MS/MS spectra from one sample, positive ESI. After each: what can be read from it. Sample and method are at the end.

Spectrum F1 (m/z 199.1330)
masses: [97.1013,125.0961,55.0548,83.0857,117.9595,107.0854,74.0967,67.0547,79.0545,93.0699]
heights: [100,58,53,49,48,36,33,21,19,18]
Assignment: The ion is C11H19O3+. RT = 6.8 min.
Assigned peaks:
- 125.0961: C8H13O+ (loss of C3H6O2)
- 107.0854: C8H11+ (loss of C3H8O3)
- 97.1013: C7H13+ (loss of C4H6O3)
- 93.0699: C7H9+ (loss of C4H10O3)
- 83.0857: C6H11+ (loss of C5H8O3)
- 79.0545: C6H7+ (loss of C5H12O3)
- 67.0547: C5H7+ (loss of C6H12O3)
- 55.0548: C4H7+ (loss of C7H12O3)
Structure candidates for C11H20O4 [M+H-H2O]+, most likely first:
- 28% azelaic acid monoethyl ester, CCOC(=O)CCCCCCCC(=O)O
- 72% other

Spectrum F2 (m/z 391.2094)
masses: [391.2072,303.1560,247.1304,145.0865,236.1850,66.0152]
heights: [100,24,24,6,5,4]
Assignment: The ion is C20H32NaO6+. RT = 7.2 min.
Assigned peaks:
- 391.2072: C20H32NaO6+ precursor
- 303.1560: C16H24NaO4+ (loss of C4H8O2)
- 247.1304: C13H20NaO3+ (loss of C7H12O3)
- 145.0865: C7H13O3+

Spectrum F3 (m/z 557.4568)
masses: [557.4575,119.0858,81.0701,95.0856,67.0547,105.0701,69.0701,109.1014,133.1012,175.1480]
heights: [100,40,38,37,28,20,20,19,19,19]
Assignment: The ion is C36H61O4+. Class: Fatty Acyls. RT = 6.3 min.
Assigned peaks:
- 557.4575: C36H61O4+ precursor
- 175.1480: C13H19+
- 133.1012: C10H13+
- 119.0858: C9H11+
- 109.1014: C8H13+
- 105.0701: C8H9+
- 95.0856: C7H11+
- 81.0701: C6H9+
- 69.0701: C5H9+
- 67.0547: C5H7+

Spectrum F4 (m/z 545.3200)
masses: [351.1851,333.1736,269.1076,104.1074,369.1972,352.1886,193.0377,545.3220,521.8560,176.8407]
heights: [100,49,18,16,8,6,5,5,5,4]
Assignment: Not annotated. RT = 6.5 min

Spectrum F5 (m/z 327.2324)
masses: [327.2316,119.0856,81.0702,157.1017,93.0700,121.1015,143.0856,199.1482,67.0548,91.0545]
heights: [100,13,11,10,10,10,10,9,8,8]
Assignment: The ion is C22H31O2+. RT = 6.3 min.
Assigned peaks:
- 327.2316: C22H31O2+ precursor
- 199.1482: C15H19+ (loss of C7H12O2)
- 157.1017: C12H13+ (loss of C10H18O2)
- 143.0856: C11H11+ (loss of C11H20O2)
- 121.1015: C9H13+
- 119.0856: C9H11+
- 93.0700: C7H9+
- 91.0545: C7H7+
- 81.0702: C6H9+
- 67.0548: C5H7+

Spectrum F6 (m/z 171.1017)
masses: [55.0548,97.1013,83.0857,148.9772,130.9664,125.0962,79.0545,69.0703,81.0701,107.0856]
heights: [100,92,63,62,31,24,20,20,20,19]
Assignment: The ion is C9H15O3+. Class: Lactones. RT = 6.5 min.
Assigned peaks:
- 125.0962: C8H13O+ (loss of CH2O2)
- 107.0856: C8H11+ (loss of CH2O2 + H2O)
- 97.1013: C7H13+ (loss of C2H2O3)
- 83.0857: C6H11+ (loss of C3H4O3)
- 81.0701: C6H9+ (loss of C3H6O3)
- 79.0545: C6H7+ (loss of C3H8O3)
- 69.0703: C5H9+ (loss of C4H6O3)
- 55.0548: C4H7+ (loss of C5H8O3)

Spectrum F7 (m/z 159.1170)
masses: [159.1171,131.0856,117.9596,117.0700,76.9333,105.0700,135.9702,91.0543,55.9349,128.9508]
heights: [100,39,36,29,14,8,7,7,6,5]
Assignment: The ion is C12H15+. RT = 5.7 min.
Assigned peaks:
- 159.1171: C12H15+ precursor
- 131.0856: C10H11+ (loss of C2H4)
- 117.0700: C9H9+ (loss of C3H6)
- 105.0700: C8H9+ (loss of C4H6)
- 91.0543: C7H7+ (loss of C5H8)

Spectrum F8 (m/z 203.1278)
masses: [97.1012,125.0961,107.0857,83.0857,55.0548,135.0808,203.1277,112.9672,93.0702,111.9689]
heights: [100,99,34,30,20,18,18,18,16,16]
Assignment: The ion is C10H19O4+. RT = 6.7 min.
Assigned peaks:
- 203.1277: C10H19O4+ precursor
- 135.0808: C9H11O+ (loss of CH8O3)
- 125.0961: C8H13O+ (loss of C2H6O3)
- 107.0857: C8H11+ (loss of C2H8O4)
- 97.1012: C7H13+ (loss of C3H6O4)
- 93.0702: C7H9+ (loss of C3H10O4)
- 83.0857: C6H11+ (loss of C4H8O4)
- 55.0548: C4H7+ (loss of C6H12O4)

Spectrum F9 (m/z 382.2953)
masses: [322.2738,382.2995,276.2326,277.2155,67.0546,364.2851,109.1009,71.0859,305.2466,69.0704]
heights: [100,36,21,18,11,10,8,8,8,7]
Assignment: The ion is C22H40NO4+. RT = 6.9 min.
Assigned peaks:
- 382.2995: C22H40NO4+ precursor
- 364.2851: C22H38NO3+ (loss of H2O)
- 322.2738: C20H36NO2+ (loss of C2H4O2)
- 277.2155: C18H29O2+ (loss of C4H11NO2)
- 276.2326: C18H30NO+ (loss of C4H10O3)
- 109.1009: C8H13+
- 71.0859: C5H11+
- 69.0704: C5H9+
- 67.0546: C5H7+

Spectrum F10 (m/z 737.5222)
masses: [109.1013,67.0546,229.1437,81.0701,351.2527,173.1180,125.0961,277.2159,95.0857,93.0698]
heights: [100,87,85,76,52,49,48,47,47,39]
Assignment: The ion is C42H73O10+. RT = 6.0 min.
Assigned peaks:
- 351.2527: C21H35O4+
- 277.2159: C18H29O2+
- 229.1437: C12H21O4+
- 173.1180: C9H17O3+
- 125.0961: C8H13O+
- 109.1013: C8H13+
- 95.0857: C7H11+
- 93.0698: C7H9+
- 81.0701: C6H9+
- 67.0546: C5H7+

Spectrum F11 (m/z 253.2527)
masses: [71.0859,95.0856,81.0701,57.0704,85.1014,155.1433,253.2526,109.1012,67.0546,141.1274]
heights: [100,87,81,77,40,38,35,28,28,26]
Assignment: The ion is C17H33O+. Class: Fatty Acyls. RT = 7.2 min.
Assigned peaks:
- 253.2526: C17H33O+ precursor
- 155.1433: C10H19O+ (loss of C7H14)
- 141.1274: C9H17O+ (loss of C8H16)
- 109.1012: C8H13+ (loss of C9H20O)
- 95.0856: C7H11+ (loss of C10H22O)
- 85.1014: C6H13+ (loss of C11H20O)
- 81.0701: C6H9+ (loss of C11H24O)
- 71.0859: C5H11+ (loss of C12H22O)
- 67.0546: C5H7+ (loss of C12H26O)
- 57.0704: C4H9+ (loss of C13H24O)

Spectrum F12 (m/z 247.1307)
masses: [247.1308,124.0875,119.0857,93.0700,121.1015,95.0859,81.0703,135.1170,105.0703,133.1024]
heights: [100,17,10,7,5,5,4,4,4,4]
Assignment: The ion is C13H20NaO3+. Another ion of the same compound would help confirm this. RT = 6.4 min.
Assigned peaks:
- 247.1308: C13H20NaO3+ precursor
- 135.1170: C10H15+ (loss of C3H5NaO3)
- 121.1015: C9H13+ (loss of C4H7NaO3)
- 119.0857: C9H11+ (loss of C4H9NaO3)
- 105.0703: C8H9+ (loss of C5H11NaO3)
- 95.0859: C7H11+ (loss of C6H9NaO3)
- 93.0700: C7H9+ (loss of C6H11NaO3)
- 81.0703: C6H9+ (loss of C7H11NaO3)

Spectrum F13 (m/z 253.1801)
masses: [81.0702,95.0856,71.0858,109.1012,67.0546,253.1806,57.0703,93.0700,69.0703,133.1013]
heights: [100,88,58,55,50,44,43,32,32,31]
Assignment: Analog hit: MG 12:0 | [M+H-H2O]+ | delta -4.0313 | -H4. 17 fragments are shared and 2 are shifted. That gives C15H25O3+. The formula is firmer than the structure. RT = 6.0 min.
Assigned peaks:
- 253.1806: C15H25O3+ precursor
- 133.1013: C10H13+ (loss of C5H12O3)
- 109.1012: C8H13+ (loss of C7H12O3)
- 95.0856: C7H11+ (loss of C8H14O3)
- 93.0700: C7H9+ (loss of C8H16O3)
- 81.0702: C6H9+ (loss of C9H16O3)
- 71.0858: C5H11+ (loss of C10H14O3)
- 69.0703: C5H9+ (loss of C10H16O3)
- 67.0546: C5H7+ (loss of C10H18O3)
- 57.0703: C4H9+ (loss of C11H16O3)

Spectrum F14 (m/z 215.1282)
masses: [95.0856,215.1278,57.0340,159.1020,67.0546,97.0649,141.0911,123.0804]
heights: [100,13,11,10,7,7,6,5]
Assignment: C11H19O4+; most likely C11H18O4 as [M+H]+. No structure assigned. RT = 6.3 min.
Assigned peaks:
- 215.1278: C11H19O4+ precursor
- 159.1020: C8H15O3+ (loss of C3H4O)
- 141.0911: C8H13O2+ (loss of C3H6O2)
- 123.0804: C8H11O+ (loss of C3H8O3)
- 97.0649: C6H9O+ (loss of C5H10O3)
- 95.0856: C7H11+ (loss of C4H8O4)
- 67.0546: C5H7+ (loss of C6H12O4)
- 57.0340: C3H5O+ (loss of C8H14O3)

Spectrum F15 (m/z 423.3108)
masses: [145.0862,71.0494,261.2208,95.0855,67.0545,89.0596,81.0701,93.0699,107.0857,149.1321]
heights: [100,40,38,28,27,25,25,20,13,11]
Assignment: The ion is C25H43O5+. RT = 7.1 min.
Assigned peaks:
- 261.2208: C18H29O+ (loss of C7H14O4)
- 149.1321: C11H17+
- 145.0862: C7H13O3+
- 107.0857: C8H11+
- 95.0855: C7H11+
- 93.0699: C7H9+
- 81.0701: C6H9+
- 71.0494: C4H7O+
- 67.0545: C5H7+

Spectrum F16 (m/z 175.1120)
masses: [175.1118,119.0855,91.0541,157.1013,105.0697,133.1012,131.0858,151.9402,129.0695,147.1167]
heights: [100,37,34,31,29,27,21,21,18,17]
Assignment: The ion is C12H15O+. May be an in-source fragment. RT = 6.8 min.
Assigned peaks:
- 175.1118: C12H15O+ precursor
- 157.1013: C12H13+ (loss of H2O)
- 147.1167: C11H15+ (loss of CO)
- 133.1012: C10H13+ (loss of C2H2O)
- 131.0858: C10H11+ (loss of C2H4O)
- 129.0695: C10H9+ (loss of C2H6O)
- 119.0855: C9H11+ (loss of C3H4O)
- 105.0697: C8H9+ (loss of C4H6O)
- 91.0541: C7H7+ (loss of C5H8O)

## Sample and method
Sample origin: Mus musculus
MS platform: Q Exactive
Sample: extract: methanol-water (1:1); method: C18 reverse phase, positive ESI, Q Exactive; sex: female; material: ovary
Project: ABX 3D Mouse Plates 17-21
Tags: Antibiotics, mouse models
MassIVE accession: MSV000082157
